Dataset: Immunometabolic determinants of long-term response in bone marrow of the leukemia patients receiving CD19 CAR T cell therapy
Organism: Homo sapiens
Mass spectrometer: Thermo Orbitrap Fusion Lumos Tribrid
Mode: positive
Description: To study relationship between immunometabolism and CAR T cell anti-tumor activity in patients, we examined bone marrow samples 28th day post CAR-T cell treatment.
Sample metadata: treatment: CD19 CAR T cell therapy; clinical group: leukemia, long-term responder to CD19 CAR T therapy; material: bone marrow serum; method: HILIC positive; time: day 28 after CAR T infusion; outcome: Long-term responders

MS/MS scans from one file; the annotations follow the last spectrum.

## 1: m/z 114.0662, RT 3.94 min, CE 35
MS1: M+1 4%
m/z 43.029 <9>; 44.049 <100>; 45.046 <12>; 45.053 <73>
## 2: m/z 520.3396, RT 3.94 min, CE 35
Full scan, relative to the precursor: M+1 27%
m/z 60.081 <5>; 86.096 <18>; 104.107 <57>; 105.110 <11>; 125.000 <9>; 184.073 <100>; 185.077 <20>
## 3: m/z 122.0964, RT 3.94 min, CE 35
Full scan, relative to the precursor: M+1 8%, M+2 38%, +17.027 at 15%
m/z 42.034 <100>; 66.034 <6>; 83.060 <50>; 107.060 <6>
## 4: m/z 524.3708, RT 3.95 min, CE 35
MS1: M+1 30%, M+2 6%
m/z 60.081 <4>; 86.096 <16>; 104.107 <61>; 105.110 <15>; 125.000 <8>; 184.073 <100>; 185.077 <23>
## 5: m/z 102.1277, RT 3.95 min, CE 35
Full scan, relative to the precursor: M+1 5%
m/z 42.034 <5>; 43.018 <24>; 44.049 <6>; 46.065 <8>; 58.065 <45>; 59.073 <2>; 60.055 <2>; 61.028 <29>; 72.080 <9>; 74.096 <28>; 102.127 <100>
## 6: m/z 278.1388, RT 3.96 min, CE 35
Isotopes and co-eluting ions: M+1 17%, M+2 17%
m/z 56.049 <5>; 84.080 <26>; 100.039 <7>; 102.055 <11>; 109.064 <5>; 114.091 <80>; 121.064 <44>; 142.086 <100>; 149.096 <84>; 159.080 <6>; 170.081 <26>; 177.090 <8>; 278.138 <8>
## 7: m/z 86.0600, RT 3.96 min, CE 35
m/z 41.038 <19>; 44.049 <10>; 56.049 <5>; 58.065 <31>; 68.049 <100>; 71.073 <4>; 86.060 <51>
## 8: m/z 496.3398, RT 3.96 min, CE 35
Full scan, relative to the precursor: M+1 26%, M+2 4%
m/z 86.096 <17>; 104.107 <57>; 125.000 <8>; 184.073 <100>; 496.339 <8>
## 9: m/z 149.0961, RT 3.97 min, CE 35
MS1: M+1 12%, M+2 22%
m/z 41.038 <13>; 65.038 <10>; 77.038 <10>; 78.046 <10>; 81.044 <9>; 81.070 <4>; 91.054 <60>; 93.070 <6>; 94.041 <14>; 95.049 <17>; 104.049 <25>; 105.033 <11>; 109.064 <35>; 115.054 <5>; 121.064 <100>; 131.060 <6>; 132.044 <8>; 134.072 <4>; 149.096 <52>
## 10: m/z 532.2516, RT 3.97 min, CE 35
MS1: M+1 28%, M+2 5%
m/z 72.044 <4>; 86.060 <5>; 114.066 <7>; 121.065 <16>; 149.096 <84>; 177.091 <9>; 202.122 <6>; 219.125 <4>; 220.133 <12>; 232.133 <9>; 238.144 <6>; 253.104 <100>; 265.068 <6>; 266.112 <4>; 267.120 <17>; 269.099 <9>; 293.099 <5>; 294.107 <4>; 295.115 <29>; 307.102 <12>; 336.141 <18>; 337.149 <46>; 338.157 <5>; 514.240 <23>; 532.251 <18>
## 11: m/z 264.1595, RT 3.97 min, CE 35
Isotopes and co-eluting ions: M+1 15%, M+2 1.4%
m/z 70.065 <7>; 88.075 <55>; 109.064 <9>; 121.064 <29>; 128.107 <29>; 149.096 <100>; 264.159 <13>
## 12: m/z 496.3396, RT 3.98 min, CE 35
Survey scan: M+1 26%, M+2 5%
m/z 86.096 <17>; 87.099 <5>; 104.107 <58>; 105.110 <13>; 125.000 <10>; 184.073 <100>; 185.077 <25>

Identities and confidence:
1 (114.0662): The ion is C4H8N3O+. May be an in-source fragment.
Peaks: 44.049: C2H6N+
2 (520.3396): LPC 18:2, C26H50NO7P, [M+H]+; lysophosphatidylcholine by its class-specific fragments.
Peaks: 184.073: C5H15NO4P+; 125.000: C2H6O4P+; 104.107: C5H14NO+; 86.096: C5H12N+; 60.081: C3H10N+
3 (122.0964): Ion C8H12N+, likely [M+H]+ of C8H11N; structure open. Confidence 0.94.
Peaks: 66.034: C4H4N+; 42.034: C2H4N+
Structure candidates for C8H11N [M+H]+, most likely first: 9% Phenethylamine, NCCc1ccccc1; 4% 2,6-Xylidine, Cc1cccc(C)c1N; 87% none of these
4 (524.3708): Lipid: LPC 18:0 (C26H54NO7P, [M+H]+). Branching and the place of the chain on the backbone are not determined.
Peaks: 184.073: C5H15NO4P+; 125.000: C2H6O4P+; 104.107: C5H14NO+; 86.096: C5H12N+; 60.081: C3H10N+
5 (102.1277): Ion C6H16N+, likely [M+H]+ of C6H15N; structure open. Class: Organonitrogen compounds.
Peaks: 74.096: C4H12N+; 72.080: C4H10N+; 58.065: C3H8N+; 46.065: C2H8N+; 44.049: C2H6N+
Structure candidates for C6H15N [M+H]+, most likely first: 62% Triethylamine, CCN(CC)CC; 38% none of these
6 (278.1388): The ion is C15H20NO4+. Class: Carboxylic acids and derivatives. Confidence 0.99.
Peaks: 278.138: C15H20NO4+ (precursor); 177.090: C11H13O2+; 170.081: C8H12NO3+; 159.080: C11H11O+; 149.096: C10H13O+; 142.086: C7H12NO2+; 121.064: C8H9O+; 114.091: C6H12NO+; 109.064: C7H9O+; 102.055: C4H8NO2+; 100.039: C4H6NO2+; 84.080: C5H10N+; 56.049: C3H6N+
7 (86.0600): Ion C4H8NO+, likely [M+H]+ of C4H7NO; structure open.
Peaks: 86.060: C4H8NO+ (precursor); 68.049: C4H6N+; 58.065: C3H8N+; 56.049: C3H6N+; 44.049: C2H6N+; 41.038: C3H5+
8 (496.3398): lysophosphatidylcholine; LPC 16:0; C24H50NO7P; [M+H]+.
Peaks: 496.339: C24H51NO7P+ (precursor); 184.073: C5H15NO4P+; 125.000: C2H6O4P+; 104.107: C5H14NO+; 86.096: C5H12N+
9 (149.0961): The ion is C10H13O+.
Peaks: 149.096: C10H13O+ (precursor); 121.064: C8H9O+; 115.054: C9H7+; 109.064: C7H9O+; 105.033: C7H5O+; 95.049: C6H7O+; 94.041: C6H6O+•; 93.070: C7H9+; 91.054: C7H7+; 81.070: C6H9+; 77.038: C6H5+; 65.038: C5H5+; 41.038: C3H5+
10 (532.2516): Formula C26H39NO9 ([M+Na]+), rings plus double bonds: 8. No structure assigned.
Peaks: 532.251: C26H39NNaO9+ (precursor); 514.240: C26H37NNaO8+; 338.157: C15H25NNaO6+; 337.149: C14H25O9+; 336.141: C15H23NNaO6+; 307.102: C13H18NNaO6+•; 295.115: C13H20NaO6+; 293.099: C13H18NaO6+; 269.099: C11H18NaO6+; 267.120: C12H20NaO5+; 265.068: C11H14NaO6+; 253.104: C11H18NaO5+; 238.144: C13H20NO3+; 232.133: C14H18NO2+; 220.133: C13H18NO2+; 202.122: C13H16NO+; 177.091: C11H13O2+; 149.096: C10H13O+; 121.065: C8H9O+; 86.060: C4H8NO+; 72.044: C3H6NO+
11 (264.1595): Ion C15H22NO3+, likely [M+H]+ of C15H21NO3; structure open. Class: Organooxygen compounds. Confidence 0.99.
Peaks: 264.159: C15H22NO3+ (precursor); 149.096: C10H13O+; 128.107: C7H14NO+; 121.064: C8H9O+; 109.064: C7H9O+; 88.075: C4H10NO+; 70.065: C4H8N+
Structure candidates for C15H21NO3 [M+H]+, most likely first: 49% 1-(4-methoxyphenyl)-2-methyl-2-morpholin-4-ylpropan-1-one, COc1ccc(C(=O)C(C)(C)N2CCOCC2)cc1; 26% 1-(3-methoxyphenyl)-2-methyl-2-morpholin-4-ylpropan-1-one, COc1cccc(C(=O)C(C)(C)N2CCOCC2)c1; 25% none of these
12 (496.3396): lysophosphatidylcholine; LPC 16:0; C24H50NO7P; [M+H]+.
Peaks: 184.073: C5H15NO4P+; 125.000: C2H6O4P+; 104.107: C5H14NO+; 86.096: C5H12N+
